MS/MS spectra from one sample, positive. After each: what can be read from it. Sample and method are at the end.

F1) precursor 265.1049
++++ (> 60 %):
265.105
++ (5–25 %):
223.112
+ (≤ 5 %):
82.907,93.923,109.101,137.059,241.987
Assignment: No confident match or formula. Retention time: 537 s.

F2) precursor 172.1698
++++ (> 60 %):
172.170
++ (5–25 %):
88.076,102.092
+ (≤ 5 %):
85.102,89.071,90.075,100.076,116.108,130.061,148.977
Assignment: Ion C10H22NO+, likely [M+H]+ of C10H21NO; structure open. (p = 0.96). Retention time: 541 s.
Ranked candidates for C10H21NO [M+H]+: 0.12 Decanamide, CCCCCCCCCC(N)=O | 0.07 N,N-Dimethyloctanamide, CCCCCCCC(=O)N(C)C | 0.81 none of these
Peak assignments: 85.102 = C6H13+ loss of C4H9NO | 88.076 = C4H10NO+ loss of C6H12 | 100.076 = C5H10NO+ loss of C5H12 | 102.092 = C5H12NO+ loss of C5H10 | 116.108 = C6H14NO+ loss of C4H8 | 172.170 = C10H22NO+ (precursor)

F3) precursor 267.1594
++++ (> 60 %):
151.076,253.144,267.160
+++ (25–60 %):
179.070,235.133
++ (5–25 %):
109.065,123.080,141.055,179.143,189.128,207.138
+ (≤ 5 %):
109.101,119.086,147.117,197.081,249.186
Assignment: Ion C15H23O4+, likely [M+H]+ of C15H22O4; structure open. (p = 0.98). Retention time: 548 s.
Peak assignments: 109.065 = C7H9O+ loss of C8H14O3 | 109.101 = C8H13+ loss of C7H10O4 | 119.086 = C9H11+ loss of C6H12O4 | 123.080 = C8H11O+ loss of C7H12O3 | 141.055 = C7H9O3+ loss of C8H14O | 147.117 = C11H15+ loss of C4H8O4 | 151.076 = C9H11O2+ loss of C6H12O2 | 179.070 = C10H11O3+ loss of C5H12O | 179.143 = C12H19O+ loss of C3H4O3 | 189.128 = C13H17O+ loss of C2H6O3 | 197.081 = C10H13O4+ loss of C5H10 | 207.138 = C13H19O2+ loss of C2H4O2 | 235.133 = C14H19O3+ loss of CH4O | 253.144 = C14H21O4+ loss of CH2 | 267.160 = C15H23O4+ (precursor)

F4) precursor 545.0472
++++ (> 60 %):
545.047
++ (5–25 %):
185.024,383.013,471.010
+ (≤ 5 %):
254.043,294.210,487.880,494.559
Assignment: No annotation. Retention time: 555 s.

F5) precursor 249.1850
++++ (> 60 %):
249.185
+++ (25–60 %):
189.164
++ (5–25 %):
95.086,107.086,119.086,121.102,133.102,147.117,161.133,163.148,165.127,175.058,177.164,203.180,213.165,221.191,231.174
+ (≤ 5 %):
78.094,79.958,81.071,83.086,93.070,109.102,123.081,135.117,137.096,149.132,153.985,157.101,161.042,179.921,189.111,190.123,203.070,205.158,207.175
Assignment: Ion formula C16H25O2+; adduct and structure open. (p = 1.00). Retention time: 535 s.
Peak assignments: 81.071 = C6H9+ loss of C10H16O2 | 83.086 = C6H11+ loss of C10H14O2 | 93.070 = C7H9+ loss of C9H16O2 | 95.086 = C7H11+ loss of C9H14O2 | 107.086 = C8H11+ loss of C8H14O2 | 109.102 = C8H13+ loss of C8H12O2 | 119.086 = C9H11+ loss of C7H14O2 | 121.102 = C9H13+ loss of C7H12O2 | 123.081 = C8H11O+ loss of C8H14O | 133.102 = C10H13+ loss of C6H12O2 | 135.117 = C10H15+ loss of C6H10O2 | 137.096 = C9H13O+ loss of C7H12O | 147.117 = C11H15+ loss of C5H10O2 | 149.132 = C11H17+ loss of C5H8O2 | 161.133 = C12H17+ loss of C4H8O2 | 163.148 = C12H19+ loss of C4H6O2 | 165.127 = C11H17O+ loss of C5H8O | 177.164 = C13H21+ loss of C3H4O2 | 189.164 = C14H21+ loss of C2H4O2 | 203.180 = C15H23+ loss of CH2O2 | 207.175 = C14H23O+ loss of C2H2O | 213.165 = C16H21+ loss of 2 H2O | 221.191 = C15H25O+ loss of CO | 231.174 = C16H23O+ loss of H2O | 249.185 = C16H25O2+ (precursor)

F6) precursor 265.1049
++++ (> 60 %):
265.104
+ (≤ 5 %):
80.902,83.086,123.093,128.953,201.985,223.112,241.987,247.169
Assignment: No annotation. Retention time: 548 s.

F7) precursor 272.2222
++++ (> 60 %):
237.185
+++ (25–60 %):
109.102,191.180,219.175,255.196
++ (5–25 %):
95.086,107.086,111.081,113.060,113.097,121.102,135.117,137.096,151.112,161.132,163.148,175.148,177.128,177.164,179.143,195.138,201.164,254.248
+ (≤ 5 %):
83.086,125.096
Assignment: Ion C15H30NO3+, likely [M+NH4]+ of C15H26O3; structure open. (p = 0.98). Retention time: 555 s.
Peak assignments: 83.086 = C6H11+ loss of C9H19NO3 | 95.086 = C7H11+ loss of C8H19NO3 | 107.086 = C8H11+ loss of C7H19NO3 | 109.102 = C8H13+ loss of C7H17NO3 | 111.081 = C7H11O+ loss of C8H19NO2 | 113.060 = C6H9O2+ loss of C9H21NO | 113.097 = C7H13O+ loss of C8H17NO2 | 121.102 = C9H13+ loss of C6H17NO3 | 125.096 = C8H13O+ loss of C7H17NO2 | 135.117 = C10H15+ loss of C5H15NO3 | 137.096 = C9H13O+ loss of C6H17NO2 | 161.132 = C12H17+ loss of C3H13NO3 | 163.148 = C12H19+ loss of C3H11NO3 | 175.148 = C13H19+ loss of C2H11NO3 | 177.128 = C12H17O+ loss of C3H13NO2 | 177.164 = C13H21+ loss of C2H9NO3 | 179.143 = C12H19O+ loss of C3H11NO2 | 191.180 = C14H23+ loss of CH7NO3 | 195.138 = C12H19O2+ loss of C3H11NO | 201.164 = C15H21+ loss of H9NO3 | 219.175 = C15H23O+ loss of 2 H2O + NH3 | 237.185 = C15H25O2+ loss of H2O + NH3 | 255.196 = C15H27O3+ loss of NH3

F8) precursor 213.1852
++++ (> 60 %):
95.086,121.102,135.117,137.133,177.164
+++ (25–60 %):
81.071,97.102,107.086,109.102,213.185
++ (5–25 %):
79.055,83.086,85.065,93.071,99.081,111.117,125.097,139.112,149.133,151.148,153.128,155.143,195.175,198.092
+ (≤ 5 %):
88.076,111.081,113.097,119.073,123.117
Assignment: Ion C13H25O2+, likely [M+H]+ of C13H24O2; structure open. (p = 0.90). Retention time: 556 s.
Peak assignments: 79.055 = C6H7+ loss of C7H18O2 | 81.071 = C6H9+ loss of C7H16O2 | 83.086 = C6H11+ loss of C7H14O2 | 85.065 = C5H9O+ loss of C8H16O | 93.071 = C7H9+ loss of C6H16O2 | 95.086 = C7H11+ loss of C6H14O2 | 97.102 = C7H13+ loss of C6H12O2 | 99.081 = C6H11O+ loss of C7H14O | 107.086 = C8H11+ loss of C5H14O2 | 109.102 = C8H13+ loss of C5H12O2 | 111.081 = C7H11O+ loss of C6H14O | 111.117 = C8H15+ loss of C5H10O2 | 113.097 = C7H13O+ loss of C6H12O | 123.117 = C9H15+ loss of C4H10O2 | 125.097 = C8H13O+ loss of C5H12O | 135.117 = C10H15+ loss of C3H10O2 | 137.133 = C10H17+ loss of C3H8O2 | 139.112 = C9H15O+ loss of C4H10O | 149.133 = C11H17+ loss of C2H8O2 | 151.148 = C11H19+ loss of C2H6O2 | 153.128 = C10H17O+ loss of C3H8O | 155.143 = C10H19O+ loss of C3H6O | 177.164 = C13H21+ loss of 2 H2O | 195.175 = C13H23O+ loss of H2O | 213.185 = C13H25O2+ (precursor)

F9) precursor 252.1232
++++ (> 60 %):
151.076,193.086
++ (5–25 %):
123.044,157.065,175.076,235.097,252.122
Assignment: Ion formula C13H18NO4+; adduct and structure open. Class: Phenol esters. (p = 1.00). Retention time: 550 s.
Peak assignments: 123.044 = C7H7O2+ loss of C6H11NO2 | 151.076 = C9H11O2+ loss of C4H7NO2 | 157.065 = C11H9O+ loss of C2H9NO3 | 175.076 = C11H11O2+ loss of C2H7NO2 | 193.086 = C11H13O3+ loss of C2H5NO | 235.097 = C13H15O4+ loss of NH3 | 252.122 = C13H18NO4+ (precursor)

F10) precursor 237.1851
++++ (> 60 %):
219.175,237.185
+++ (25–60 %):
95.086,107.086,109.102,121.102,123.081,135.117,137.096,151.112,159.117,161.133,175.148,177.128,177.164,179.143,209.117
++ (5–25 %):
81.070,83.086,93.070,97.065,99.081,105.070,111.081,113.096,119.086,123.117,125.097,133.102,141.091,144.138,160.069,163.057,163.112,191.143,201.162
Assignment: Ion formula C15H25O2+; adduct and structure open. Class: Prenol lipids. (p = 1.00). Retention time: 553 s.
Peak assignments: 81.070 = C6H9+ loss of C9H16O2 | 83.086 = C6H11+ loss of C9H14O2 | 93.070 = C7H9+ loss of C8H16O2 | 95.086 = C7H11+ loss of C8H14O2 | 97.065 = C6H9O+ loss of C9H16O | 99.081 = C6H11O+ loss of C9H14O | 105.070 = C8H9+ loss of C7H16O2 | 107.086 = C8H11+ loss of C7H14O2 | 109.102 = C8H13+ loss of C7H12O2 | 111.081 = C7H11O+ loss of C8H14O | 113.096 = C7H13O+ loss of C8H12O | 119.086 = C9H11+ loss of C6H14O2 | 121.102 = C9H13+ loss of C6H12O2 | 123.081 = C8H11O+ loss of C7H14O | 123.117 = C9H15+ loss of C6H10O2 | 125.097 = C8H13O+ loss of C7H12O | 133.102 = C10H13+ loss of C5H12O2 | 135.117 = C10H15+ loss of C5H10O2 | 137.096 = C9H13O+ loss of C6H12O | 141.091 = C8H13O2+ loss of C7H12 | 151.112 = C10H15O+ loss of C5H10O | 159.117 = C12H15+ loss of C3H10O2 | 161.133 = C12H17+ loss of C3H8O2 | 163.112 = C11H15O+ loss of C4H10O | 175.148 = C13H19+ loss of C2H6O2 | 177.128 = C12H17O+ loss of C3H8O | 177.164 = C13H21+ loss of C2H4O2 | 179.143 = C12H19O+ loss of C3H6O | 191.143 = C13H19O+ loss of C2H6O | 219.175 = C15H23O+ loss of H2O | 237.185 = C15H25O2+ (precursor)

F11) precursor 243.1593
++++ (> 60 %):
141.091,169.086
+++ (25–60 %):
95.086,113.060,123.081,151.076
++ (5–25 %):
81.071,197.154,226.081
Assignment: Ion C13H23O4+, likely [M+H]+ of C13H22O4; structure open. (p = 0.96). Retention time: 560 s.
Peak assignments: 81.071 = C6H9+ loss of C7H14O4 | 95.086 = C7H11+ loss of C6H12O4 | 113.060 = C6H9O2+ loss of C7H14O2 | 123.081 = C8H11O+ loss of C5H12O3 | 141.091 = C8H13O2+ loss of C5H10O2 | 169.086 = C9H13O3+ loss of C4H10O | 197.154 = C12H21O2+ loss of CH2O2

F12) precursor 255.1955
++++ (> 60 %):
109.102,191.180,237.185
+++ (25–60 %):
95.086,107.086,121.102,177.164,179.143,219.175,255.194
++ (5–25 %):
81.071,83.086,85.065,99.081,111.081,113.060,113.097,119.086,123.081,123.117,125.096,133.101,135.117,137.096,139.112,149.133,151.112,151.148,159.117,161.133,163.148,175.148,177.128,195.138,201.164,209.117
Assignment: Ion formula C15H27O3+; adduct and structure open. (p = 1.00). Retention time: 553 s.
Peak assignments: 81.071 = C6H9+ loss of C9H18O3 | 83.086 = C6H11+ loss of C9H16O3 | 85.065 = C5H9O+ loss of C10H18O2 | 95.086 = C7H11+ loss of C8H16O3 | 99.081 = C6H11O+ loss of C9H16O2 | 107.086 = C8H11+ loss of C7H16O3 | 109.102 = C8H13+ loss of C7H14O3 | 111.081 = C7H11O+ loss of C8H16O2 | 113.060 = C6H9O2+ loss of C9H18O | 113.097 = C7H13O+ loss of C8H14O2 | 119.086 = C9H11+ loss of C6H16O3 | 121.102 = C9H13+ loss of C6H14O3 | 123.081 = C8H11O+ loss of C7H16O2 | 123.117 = C9H15+ loss of C6H12O3 | 125.096 = C8H13O+ loss of C7H14O2 | 133.101 = C10H13+ loss of C5H14O3 | 135.117 = C10H15+ loss of C5H12O3 | 137.096 = C9H13O+ loss of C6H14O2 | 139.112 = C9H15O+ loss of C6H12O2 | 149.133 = C11H17+ loss of C4H10O3 | 151.112 = C10H15O+ loss of C5H12O2 | 151.148 = C11H19+ loss of C4H8O3 | 159.117 = C12H15+ loss of C3H12O3 | 161.133 = C12H17+ loss of C3H10O3 | 163.148 = C12H19+ loss of C3H8O3 | 175.148 = C13H19+ loss of C2H8O3 | 177.128 = C12H17O+ loss of C3H10O2 | 177.164 = C13H21+ loss of C2H6O3 | 179.143 = C12H19O+ loss of C3H8O2 | 191.180 = C14H23+ loss of CH2O2 + H2O | 195.138 = C12H19O2+ loss of C3H8O | 201.164 = C15H21+ loss of 3 H2O | 219.175 = C15H23O+ loss of 2 H2O | 237.185 = C15H25O2+ loss of H2O | 255.194 = C15H27O3+ (precursor)

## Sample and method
Source given for the study: environmental samples
Acquired on: Q Exactive
Method: acidic mobile phase
Setting: surface seawater, pier
Material: seawater dissolved organic matter
Data set: 2D-DOM I
Tags: DOM, Metabolomics, Non-targted Metabolomics
